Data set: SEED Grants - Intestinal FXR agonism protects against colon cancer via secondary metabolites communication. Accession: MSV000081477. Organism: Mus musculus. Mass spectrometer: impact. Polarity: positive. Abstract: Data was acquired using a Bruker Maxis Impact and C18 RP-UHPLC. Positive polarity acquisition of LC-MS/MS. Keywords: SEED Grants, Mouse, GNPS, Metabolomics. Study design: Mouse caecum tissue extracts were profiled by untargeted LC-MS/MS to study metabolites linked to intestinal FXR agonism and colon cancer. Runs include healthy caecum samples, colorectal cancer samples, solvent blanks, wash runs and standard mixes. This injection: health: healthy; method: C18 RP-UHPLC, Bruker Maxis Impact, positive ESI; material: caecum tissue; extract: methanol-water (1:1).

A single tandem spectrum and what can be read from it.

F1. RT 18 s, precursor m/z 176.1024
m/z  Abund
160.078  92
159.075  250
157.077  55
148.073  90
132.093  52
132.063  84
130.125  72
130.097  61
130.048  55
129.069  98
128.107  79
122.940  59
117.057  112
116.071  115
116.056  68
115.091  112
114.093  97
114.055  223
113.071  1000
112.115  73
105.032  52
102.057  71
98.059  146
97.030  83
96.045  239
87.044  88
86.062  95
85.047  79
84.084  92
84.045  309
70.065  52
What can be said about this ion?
Ion C6H14N3O3+, likely [M+H]+ of C6H13N3O3; structure open. Confidence 0.98.
Candidates for C6H13N3O3 [M+H]+, with the chance of each: 38% Citrulline, NC(=O)NCCCC(N)C(=O)O; 62% other
Assigned peaks: 70.065 C4H8N+ (loss of C2H6N2O3); 84.045 C4H6NO+ (loss of C2H8N2O2); 86.062 C4H8NO+ (loss of C2H6N2O2); 87.044 C4H7O2+ (loss of C2H7N3O); 96.045 C5H6NO+ (loss of CH8N2O2); 97.030 C5H5O2+ (loss of CH9N3O); 98.059 C5H8NO+ (loss of CH6N2O2); 113.071 C5H9N2O+ (loss of CH5NO2); 114.055 C5H8NO2+ (loss of CH6N2O); 116.071 C5H10NO2+ (loss of CH4N2O); 130.048 C5H8NO3+ (loss of CH6N2); 130.097 C5H12N3O+ (loss of CH2O2); 148.073 C4H10N3O3+ (loss of C2H4); 159.075 C6H11N2O3+ (loss of NH3)
